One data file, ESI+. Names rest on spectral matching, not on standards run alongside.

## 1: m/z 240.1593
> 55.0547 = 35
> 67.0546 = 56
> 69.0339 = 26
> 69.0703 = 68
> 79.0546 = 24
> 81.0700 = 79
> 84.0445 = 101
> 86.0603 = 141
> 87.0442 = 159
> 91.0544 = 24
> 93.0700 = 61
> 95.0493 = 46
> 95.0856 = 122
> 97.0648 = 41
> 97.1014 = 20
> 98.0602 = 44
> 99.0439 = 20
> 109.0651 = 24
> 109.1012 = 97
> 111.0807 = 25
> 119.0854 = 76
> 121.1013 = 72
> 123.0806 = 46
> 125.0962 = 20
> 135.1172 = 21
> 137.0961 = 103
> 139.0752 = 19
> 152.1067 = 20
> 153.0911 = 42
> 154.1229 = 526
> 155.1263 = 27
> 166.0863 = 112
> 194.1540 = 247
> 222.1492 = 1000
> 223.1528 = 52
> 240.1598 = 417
Peaks explained: 222.1492 C13H20NO2+, 194.1540 C12H20NO+, 154.1229 C9H16NO+, 95.0856 C7H11+, 87.0442 C4H7O2+, 86.0603 C4H8NO+. C13H22NO3+; most likely C13H21NO3 as [M+H]+. No structure assigned. Retention time: 271 s.

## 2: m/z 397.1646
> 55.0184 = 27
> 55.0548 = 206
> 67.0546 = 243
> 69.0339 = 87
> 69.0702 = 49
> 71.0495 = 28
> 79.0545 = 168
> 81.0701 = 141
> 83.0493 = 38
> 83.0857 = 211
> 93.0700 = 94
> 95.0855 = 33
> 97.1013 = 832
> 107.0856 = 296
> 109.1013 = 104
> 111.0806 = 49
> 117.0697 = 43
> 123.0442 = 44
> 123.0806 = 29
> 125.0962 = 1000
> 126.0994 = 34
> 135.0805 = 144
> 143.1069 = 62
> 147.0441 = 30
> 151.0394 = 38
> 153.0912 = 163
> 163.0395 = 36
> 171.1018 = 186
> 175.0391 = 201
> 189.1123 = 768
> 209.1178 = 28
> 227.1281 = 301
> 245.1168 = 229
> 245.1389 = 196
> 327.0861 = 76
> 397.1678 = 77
Best ion formula, uncertain: C23H25O6+. Retention time: 271 s.

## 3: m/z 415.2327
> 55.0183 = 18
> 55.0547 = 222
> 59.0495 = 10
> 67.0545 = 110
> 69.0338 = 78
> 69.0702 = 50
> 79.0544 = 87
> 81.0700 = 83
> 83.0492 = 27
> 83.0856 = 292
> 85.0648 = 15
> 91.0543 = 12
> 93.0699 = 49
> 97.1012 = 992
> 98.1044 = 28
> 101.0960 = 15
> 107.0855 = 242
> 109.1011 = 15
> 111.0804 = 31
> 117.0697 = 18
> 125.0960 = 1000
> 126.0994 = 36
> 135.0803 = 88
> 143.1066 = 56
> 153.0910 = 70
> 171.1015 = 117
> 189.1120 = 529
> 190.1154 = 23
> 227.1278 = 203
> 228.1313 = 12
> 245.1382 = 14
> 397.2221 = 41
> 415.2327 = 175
The ion is C21H35O8+. Retention time: 271 s.

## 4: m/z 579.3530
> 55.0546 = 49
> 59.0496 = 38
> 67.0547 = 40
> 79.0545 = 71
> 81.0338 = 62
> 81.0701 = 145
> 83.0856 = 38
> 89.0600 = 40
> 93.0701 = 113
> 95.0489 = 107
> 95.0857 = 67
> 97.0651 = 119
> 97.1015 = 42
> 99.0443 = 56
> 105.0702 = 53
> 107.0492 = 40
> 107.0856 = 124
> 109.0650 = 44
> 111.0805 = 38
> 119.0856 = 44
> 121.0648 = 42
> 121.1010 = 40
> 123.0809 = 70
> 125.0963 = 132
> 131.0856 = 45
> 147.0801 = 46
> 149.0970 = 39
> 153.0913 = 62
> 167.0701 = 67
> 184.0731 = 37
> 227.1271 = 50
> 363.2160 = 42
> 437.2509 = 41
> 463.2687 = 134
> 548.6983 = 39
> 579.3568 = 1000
Fragments: 463.2687 C26H39O7+, 107.0856 C8H11+, 81.0701 C6H9+. The ion is C32H51O9+. Retention time: 274 s.

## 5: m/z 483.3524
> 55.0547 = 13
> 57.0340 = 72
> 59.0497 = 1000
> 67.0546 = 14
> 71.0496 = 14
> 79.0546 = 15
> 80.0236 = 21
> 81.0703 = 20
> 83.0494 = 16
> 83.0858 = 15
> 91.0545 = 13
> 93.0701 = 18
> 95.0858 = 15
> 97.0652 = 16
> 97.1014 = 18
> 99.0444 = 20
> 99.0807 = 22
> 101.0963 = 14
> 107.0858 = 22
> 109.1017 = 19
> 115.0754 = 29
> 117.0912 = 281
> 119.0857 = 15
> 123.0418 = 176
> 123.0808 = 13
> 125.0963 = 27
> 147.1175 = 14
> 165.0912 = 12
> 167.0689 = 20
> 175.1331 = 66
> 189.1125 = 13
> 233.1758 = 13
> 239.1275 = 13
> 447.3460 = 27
Peaks explained: 117.0912 C6H13O2+, 59.0497 C3H7O+. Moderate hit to PPG (8), CC(O)COC(C)COC(C)COC(C)COC(C)COC(C)COC(C)COC(C)CO; C24H50O9 as [M+H]+. The formula is firmer than the structure. Retention time: 274 s.

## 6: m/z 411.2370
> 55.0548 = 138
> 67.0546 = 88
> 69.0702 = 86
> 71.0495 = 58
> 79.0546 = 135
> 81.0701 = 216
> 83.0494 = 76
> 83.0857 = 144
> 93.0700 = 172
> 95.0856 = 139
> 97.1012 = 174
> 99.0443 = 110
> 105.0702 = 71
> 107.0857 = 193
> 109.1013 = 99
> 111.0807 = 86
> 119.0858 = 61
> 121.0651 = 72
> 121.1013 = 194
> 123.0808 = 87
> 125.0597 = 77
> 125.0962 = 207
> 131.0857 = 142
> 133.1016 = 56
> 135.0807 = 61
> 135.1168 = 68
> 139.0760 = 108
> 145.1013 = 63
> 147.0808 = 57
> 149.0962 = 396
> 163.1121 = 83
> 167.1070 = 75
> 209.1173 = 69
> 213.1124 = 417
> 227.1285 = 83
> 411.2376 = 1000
Best ion formula, uncertain: C22H35O7+. This ion alone may not settle the call. Retention time: 275 s.

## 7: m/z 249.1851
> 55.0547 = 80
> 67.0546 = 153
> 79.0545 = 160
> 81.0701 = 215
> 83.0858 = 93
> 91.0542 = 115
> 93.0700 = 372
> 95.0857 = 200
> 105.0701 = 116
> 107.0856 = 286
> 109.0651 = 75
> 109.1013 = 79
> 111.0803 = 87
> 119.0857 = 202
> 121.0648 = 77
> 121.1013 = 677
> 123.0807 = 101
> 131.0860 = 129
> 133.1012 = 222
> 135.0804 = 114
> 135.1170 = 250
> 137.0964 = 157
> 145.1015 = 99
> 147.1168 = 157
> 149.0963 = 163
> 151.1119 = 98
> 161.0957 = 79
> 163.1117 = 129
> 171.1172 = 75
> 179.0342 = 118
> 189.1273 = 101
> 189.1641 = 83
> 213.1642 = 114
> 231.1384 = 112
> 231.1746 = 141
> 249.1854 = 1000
The ion is C16H25O2+. Retention time: 275 s.

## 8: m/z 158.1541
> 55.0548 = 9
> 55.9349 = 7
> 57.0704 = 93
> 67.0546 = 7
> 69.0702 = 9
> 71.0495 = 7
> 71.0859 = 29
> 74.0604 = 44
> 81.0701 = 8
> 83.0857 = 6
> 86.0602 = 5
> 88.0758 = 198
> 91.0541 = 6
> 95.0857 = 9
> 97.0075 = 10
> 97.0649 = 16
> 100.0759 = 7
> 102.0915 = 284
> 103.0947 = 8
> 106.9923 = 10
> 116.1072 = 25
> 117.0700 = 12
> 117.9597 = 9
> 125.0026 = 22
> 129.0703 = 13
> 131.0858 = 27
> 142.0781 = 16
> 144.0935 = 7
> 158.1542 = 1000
C9H20NO+; most likely C9H19NO as [M+H]+. No structure assigned. Retention time: 275 s.

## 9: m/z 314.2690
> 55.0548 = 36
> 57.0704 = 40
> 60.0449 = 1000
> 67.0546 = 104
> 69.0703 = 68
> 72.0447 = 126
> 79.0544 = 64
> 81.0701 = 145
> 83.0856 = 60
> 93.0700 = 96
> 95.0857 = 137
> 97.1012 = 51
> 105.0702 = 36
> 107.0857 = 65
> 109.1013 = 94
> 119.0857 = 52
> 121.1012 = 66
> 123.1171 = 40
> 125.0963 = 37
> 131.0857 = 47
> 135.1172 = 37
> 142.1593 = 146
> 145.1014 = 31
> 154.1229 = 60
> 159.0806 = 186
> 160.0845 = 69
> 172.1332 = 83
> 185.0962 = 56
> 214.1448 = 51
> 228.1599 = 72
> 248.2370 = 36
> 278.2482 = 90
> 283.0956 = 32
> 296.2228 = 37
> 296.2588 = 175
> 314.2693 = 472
Peaks explained: 296.2588 C18H34NO2+, 60.0449 C2H6NO+. The ion is C18H36NO3+. Retention time: 276 s.

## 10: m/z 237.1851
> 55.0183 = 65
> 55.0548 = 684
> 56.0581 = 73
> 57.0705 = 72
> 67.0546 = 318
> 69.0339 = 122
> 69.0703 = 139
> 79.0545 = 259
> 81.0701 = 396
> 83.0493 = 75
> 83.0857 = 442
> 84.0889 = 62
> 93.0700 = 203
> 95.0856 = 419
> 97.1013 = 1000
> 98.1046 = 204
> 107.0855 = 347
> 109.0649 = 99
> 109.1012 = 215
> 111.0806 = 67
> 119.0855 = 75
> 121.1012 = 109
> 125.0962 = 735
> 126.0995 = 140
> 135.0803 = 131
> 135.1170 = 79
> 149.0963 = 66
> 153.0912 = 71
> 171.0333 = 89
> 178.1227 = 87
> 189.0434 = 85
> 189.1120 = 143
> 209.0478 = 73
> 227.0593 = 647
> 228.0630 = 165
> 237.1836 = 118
Main product ions: 97.1013 C7H13+, 83.0857 C6H11+, 55.0548 C4H7+. C15H25O2+; most likely C15H24O2 as [M+H]+. No structure assigned. Retention time: 276 s.

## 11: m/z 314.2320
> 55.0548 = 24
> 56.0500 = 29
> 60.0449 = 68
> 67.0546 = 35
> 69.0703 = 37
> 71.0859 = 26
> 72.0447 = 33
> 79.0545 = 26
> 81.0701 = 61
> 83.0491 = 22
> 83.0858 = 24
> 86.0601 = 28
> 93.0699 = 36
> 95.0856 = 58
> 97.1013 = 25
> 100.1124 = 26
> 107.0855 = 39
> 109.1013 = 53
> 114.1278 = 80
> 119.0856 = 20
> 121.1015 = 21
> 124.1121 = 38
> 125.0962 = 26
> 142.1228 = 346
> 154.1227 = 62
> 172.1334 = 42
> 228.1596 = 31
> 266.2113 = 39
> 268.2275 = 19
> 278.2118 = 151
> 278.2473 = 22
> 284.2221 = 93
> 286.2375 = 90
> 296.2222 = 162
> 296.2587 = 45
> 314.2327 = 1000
Main product ions: 296.2222 C17H30NO3+, 286.2375 C16H32NO3+, 284.2221 C16H30NO3+, 278.2118 C17H28NO2+, 142.1228 C8H16NO+, 114.1278 C7H16N+. The ion is C17H32NO4+. Retention time: 277 s.

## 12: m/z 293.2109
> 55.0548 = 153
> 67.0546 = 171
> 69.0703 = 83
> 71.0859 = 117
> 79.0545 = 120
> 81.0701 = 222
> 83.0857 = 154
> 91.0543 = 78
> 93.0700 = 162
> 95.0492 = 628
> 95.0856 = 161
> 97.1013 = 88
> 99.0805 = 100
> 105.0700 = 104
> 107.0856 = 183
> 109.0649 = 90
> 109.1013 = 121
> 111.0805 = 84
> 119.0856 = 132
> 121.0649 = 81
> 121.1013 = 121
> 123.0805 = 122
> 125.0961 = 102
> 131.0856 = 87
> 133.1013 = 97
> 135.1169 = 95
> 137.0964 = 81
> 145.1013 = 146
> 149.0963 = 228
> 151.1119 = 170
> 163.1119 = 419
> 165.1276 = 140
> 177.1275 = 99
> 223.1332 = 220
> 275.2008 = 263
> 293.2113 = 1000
Fragments: 275.2008 C18H27O2+, 163.1119 C11H15O+, 95.0492 C6H7O+. The ion is C18H29O3+. Retention time: 279 s.

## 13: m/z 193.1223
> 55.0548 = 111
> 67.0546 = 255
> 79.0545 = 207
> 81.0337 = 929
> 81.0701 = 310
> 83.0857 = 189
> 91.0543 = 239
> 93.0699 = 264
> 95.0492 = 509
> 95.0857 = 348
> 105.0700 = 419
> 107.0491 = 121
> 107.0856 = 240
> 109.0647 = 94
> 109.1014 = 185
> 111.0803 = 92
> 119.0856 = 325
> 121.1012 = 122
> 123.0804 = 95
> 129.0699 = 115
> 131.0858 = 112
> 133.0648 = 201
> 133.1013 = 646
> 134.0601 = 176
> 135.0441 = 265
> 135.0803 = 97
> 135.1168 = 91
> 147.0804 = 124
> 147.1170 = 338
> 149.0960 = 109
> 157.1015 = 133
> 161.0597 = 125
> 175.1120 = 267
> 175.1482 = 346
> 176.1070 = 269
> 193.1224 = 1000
Fragments: 133.1013 C10H13+, 81.0337 C5H5O+. The ion is C12H17O2+. Retention time: 280 s.

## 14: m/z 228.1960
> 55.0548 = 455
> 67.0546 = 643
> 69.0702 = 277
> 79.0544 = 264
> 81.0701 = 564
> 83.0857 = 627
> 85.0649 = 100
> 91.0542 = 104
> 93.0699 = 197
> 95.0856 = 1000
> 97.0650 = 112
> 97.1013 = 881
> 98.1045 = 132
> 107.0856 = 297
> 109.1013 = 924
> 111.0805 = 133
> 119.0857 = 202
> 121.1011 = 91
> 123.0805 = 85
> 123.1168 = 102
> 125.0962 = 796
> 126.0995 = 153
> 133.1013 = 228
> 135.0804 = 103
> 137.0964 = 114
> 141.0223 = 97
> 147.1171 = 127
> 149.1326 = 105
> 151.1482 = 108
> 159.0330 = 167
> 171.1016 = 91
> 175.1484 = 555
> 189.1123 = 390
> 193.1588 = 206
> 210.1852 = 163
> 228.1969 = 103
Main product ions: 109.1013 C8H13+, 97.1013 C7H13+, 95.0856 C7H11+, 83.0857 C6H11+, 81.0701 C6H9+, 67.0546 C5H7+. The ion is C13H26NO2+. Retention time: 281 s.

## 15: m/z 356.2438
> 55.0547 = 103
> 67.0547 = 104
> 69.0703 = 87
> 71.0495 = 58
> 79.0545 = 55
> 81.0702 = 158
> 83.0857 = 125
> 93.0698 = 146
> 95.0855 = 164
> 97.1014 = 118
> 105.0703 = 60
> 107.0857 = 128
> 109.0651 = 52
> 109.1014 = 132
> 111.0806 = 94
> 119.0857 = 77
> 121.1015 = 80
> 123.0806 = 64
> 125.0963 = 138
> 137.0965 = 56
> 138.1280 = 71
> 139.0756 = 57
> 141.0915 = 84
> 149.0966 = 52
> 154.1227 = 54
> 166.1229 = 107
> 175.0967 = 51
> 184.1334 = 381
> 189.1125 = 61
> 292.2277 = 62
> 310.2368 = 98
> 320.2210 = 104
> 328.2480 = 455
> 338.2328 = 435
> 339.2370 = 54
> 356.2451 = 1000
The ion is C19H34NO5+. Retention time: 282 s.

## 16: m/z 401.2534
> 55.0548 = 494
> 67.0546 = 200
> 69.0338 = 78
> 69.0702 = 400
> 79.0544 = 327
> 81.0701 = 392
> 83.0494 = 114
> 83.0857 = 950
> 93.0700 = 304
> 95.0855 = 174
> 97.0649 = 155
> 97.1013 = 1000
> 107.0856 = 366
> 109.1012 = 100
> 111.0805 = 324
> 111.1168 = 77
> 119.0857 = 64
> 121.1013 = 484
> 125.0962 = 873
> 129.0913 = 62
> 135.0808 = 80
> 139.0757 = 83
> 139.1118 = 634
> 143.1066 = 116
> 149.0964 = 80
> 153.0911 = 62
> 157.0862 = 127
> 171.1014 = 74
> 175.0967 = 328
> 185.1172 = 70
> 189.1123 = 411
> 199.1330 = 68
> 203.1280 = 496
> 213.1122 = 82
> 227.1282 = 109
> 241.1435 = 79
Peaks explained: 203.1280 C10H19O4+, 189.1123 C9H17O4+, 139.1118 C9H15O+, 97.1013 C7H13+, 83.0857 C6H11+, 55.0548 C4H7+. C21H37O7+; most likely C21H36O7 as [M+H]+. No structure assigned. Retention time: 282 s.
Ranked candidates for C21H36O7 [M+H]+: 10% Bonactin, CCC(O)CC1CCC(C(C)C(=O)OC(C)CC2CCC(C(C)C(=O)O)O2)O1; 90% something else

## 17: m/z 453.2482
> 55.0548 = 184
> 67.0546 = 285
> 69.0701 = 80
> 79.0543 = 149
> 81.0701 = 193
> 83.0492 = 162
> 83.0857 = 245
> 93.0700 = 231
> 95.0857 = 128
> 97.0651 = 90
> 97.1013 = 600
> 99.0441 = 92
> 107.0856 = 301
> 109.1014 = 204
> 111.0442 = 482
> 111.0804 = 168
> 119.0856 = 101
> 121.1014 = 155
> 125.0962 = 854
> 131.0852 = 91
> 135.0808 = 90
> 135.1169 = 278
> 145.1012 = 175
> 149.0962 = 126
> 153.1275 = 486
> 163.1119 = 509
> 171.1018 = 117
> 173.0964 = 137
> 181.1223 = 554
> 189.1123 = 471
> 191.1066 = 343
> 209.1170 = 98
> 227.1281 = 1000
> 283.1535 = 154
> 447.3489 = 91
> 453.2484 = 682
The ion is C24H37O8+. Retention time: 282 s.

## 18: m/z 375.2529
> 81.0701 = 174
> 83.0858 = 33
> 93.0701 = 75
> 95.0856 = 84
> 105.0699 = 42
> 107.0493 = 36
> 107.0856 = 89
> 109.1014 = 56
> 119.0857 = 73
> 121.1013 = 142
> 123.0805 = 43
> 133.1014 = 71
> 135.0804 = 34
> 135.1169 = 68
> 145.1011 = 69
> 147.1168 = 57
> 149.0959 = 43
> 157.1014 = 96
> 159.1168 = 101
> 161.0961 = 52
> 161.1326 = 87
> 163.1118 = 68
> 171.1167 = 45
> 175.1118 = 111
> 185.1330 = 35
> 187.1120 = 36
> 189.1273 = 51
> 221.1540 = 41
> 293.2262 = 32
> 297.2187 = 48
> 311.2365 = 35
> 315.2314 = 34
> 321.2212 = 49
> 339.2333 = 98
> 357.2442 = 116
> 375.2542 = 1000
C23H35O4+; most likely C23H34O4 as [M+H]+. No structure assigned. Retention time: 282 s.

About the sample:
Sample origin: Homo sapiens
Instrument: Q Exactive
Material: feces
Extract: 90% ethanol
Method: C18 RP-UHPLC Q Exactive positive
Swab type: S3
Study: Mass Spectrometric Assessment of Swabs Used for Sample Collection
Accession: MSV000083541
